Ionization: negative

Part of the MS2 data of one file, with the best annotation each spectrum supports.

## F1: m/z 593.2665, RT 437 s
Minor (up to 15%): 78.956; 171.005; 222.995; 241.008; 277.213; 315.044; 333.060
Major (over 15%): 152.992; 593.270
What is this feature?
Ion formula C27H46O12P-; adduct and structure open. Confidence 1.00.

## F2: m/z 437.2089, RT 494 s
Minor (up to 15%): 146.082 [C6H12NO3-]
Major (over 15%): 88.037; 218.100 [C16H12N-]
Annotation?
Ion formula C18H33N2O10-; adduct and structure open. Confidence 1.00.

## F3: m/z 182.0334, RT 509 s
Minor (up to 15%): 96.015
Major (over 15%): 41.997 [CNO-]; 69.008 [C2HN2O-]
Annotation?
Likely formula C5H5N5O3 ([M-H]-, ion C5H4N5O3-). Confidence 0.98.
Chance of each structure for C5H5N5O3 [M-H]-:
Spiroiminodihydantoin, NC1=NC2(NC(=O)NC2=O)C(=O)N1, p=0.23
5-amino-3,7-dihydropurine-2,6,8-trione, NC12NC(=O)N=C1NC(=O)NC2=O, p=0.12
2-amino-4-hydroxy-1,9-dihydropurine-6,8-dione, NC1=NC2(O)NC(=O)N=C2C(=O)N1, p=0.05
none of these, p=0.60

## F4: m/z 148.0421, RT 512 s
Minor (up to 15%): 61.985; 62.988; 103.959
Major (over 15%): 46.995 [CH3S-]
What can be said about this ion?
[M-H]- of C5H11NO2S: Methionine, CSCCC(N)C(=O)O. Confidence 0.90.
Chance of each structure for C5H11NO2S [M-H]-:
Methionine, CSCCC(N)C(=O)O, p=0.90
none of these, p=0.10

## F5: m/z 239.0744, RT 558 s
Minor (up to 15%): 85.028 [C4H5O2-]; 89.024 [C3H5O3-]; 95.014; 101.023; 113.023; 119.033
Major (over 15%): 59.014 [C2H3O2-]; 71.014 [C3H3O2-]
Annotation?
Ion formula C8H15O8-; adduct and structure open. Confidence 0.99.
Chance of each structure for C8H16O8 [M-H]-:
2-(2,2-dihydroxyethoxy)-6-(hydroxymethyl)oxane-3,4,5-triol, OCC1OC(OCC(O)O)C(O)C(O)C1O, p=0.11
glycero-galacto-Octulose, OCC(O)C1OC(O)(CO)C(O)C(O)C1O, p=0.06
2-(1,2-dihydroxyethoxy)-6-(hydroxymethyl)oxane-3,4,5-triol, OCC(O)OC1OC(CO)C(O)C(O)C1O, p=0.05
6-(1,2,3-trihydroxypropyl)oxane-2,3,4,5-tetrol, OCC(O)C(O)C1OC(O)C(O)C(O)C1O, p=0.04
none of these, p=0.74

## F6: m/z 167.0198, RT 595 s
Minor (up to 15%): 66.008; 96.012; 96.016; 96.024; 120.937; 130.961
Major (over 15%): 41.998 [CNO-]; 69.008 [C2HN2O- loss of C3H2N2O2]; 124.015 [C4H2N3O2- loss of HNCO]
Annotation?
Ion formula C5H3N4O3-; adduct and structure open. Likely class: Imidazopyrimidines. Confidence 1.00.

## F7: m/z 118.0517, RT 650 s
Minor (up to 15%): 44.997; 66.011; 89.032; 100.922
Major (over 15%): 59.013 [C2H3O2- loss of C2H5NO]
What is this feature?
Likely formula C4H9NO3 ([M-H]-, ion C4H8NO3-). Confidence 0.92.
Chance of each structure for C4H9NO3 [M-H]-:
.gamma.-Amino-.beta.-hydroxybutyric acid, NCC(O)CC(=O)O, p=0.48
4-amino-2,3-dihydroxybutanal, NCC(O)C(O)C=O, p=0.06
none of these, p=0.46

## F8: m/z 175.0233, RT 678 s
Minor (up to 15%): 59.008; 85.027; 85.028 [C4H5O2- loss of C2H2O4]; 132.975; 138.931
Major (over 15%): 69.035 [C4H5O-]; 87.008 [C3H3O3- loss of C3H4O3]
What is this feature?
Ion formula C6H7O6-; adduct and structure open. Confidence 1.00.

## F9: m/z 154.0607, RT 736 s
Minor (up to 15%): 41.015; 52.016; 66.036 [C4H4N- loss of C2H4N2O2]; 72.008 [C2H2NO2- loss of C4H6N2]; 76.966; 80.037; 81.044; 85.001; 108.054; 123.008
Major (over 15%): 67.031 [C3H3N2- loss of C3H5NO2]; 93.045 [C5H5N2- loss of CH3NO2]
Annotation?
Ion formula C6H8N3O2-; adduct and structure open. Likely class: Carboxylic acids and derivatives. Confidence 1.00.

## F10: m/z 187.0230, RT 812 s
Minor (up to 15%): 53.041 [C4H5-]; 87.039
Major (over 15%): 59.011; 81.032; 99.045 [C5H7O2- loss of C2O4]; 125.021
Identity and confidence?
Likely formula C7H8O6 ([M-H]-, ion C7H7O6-). Confidence 0.95.
Chance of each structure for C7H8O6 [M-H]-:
Homoaconitic acid, O=C(O)C=C(CCC(=O)O)C(=O)O, p=0.35
but-2-ene-1,2,3-tricarboxylic acid, CC(C(=O)O)=C(CC(=O)O)C(=O)O, p=0.13
2-methylprop-1-ene-1,1,3-tricarboxylic acid, CC(CC(=O)O)=C(C(=O)O)C(=O)O, p=0.04
none of these, p=0.48

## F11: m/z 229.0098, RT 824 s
Minor (up to 15%): 56.996; 59.980; 60.992 [CHO3-]; 96.967; 99.004; 123.084; 125.054; 138.981; 188.933
Major (over 15%): 59.012; 78.959 [O3P-]; 82.971; 122.967
Which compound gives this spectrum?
Likely formula C5H11O8P ([M-H]-, ion C5H10O8P-). Confidence 0.94.
Chance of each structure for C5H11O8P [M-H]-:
Ribose 5-phosphate, O=P(O)(O)OCC1OC(O)C(O)C1O, p=0.13
Ribulose 5-phosphate, O=C(CO)C(O)C(O)COP(=O)(O)O, p=0.09
O=C(C(O)CO)C(CO)OP(=O)(O)O, p=0.08
Ribose-5-phosphate, O=CC(O)C(O)C(O)COP(=O)(O)O, p=0.03
none of these, p=0.67
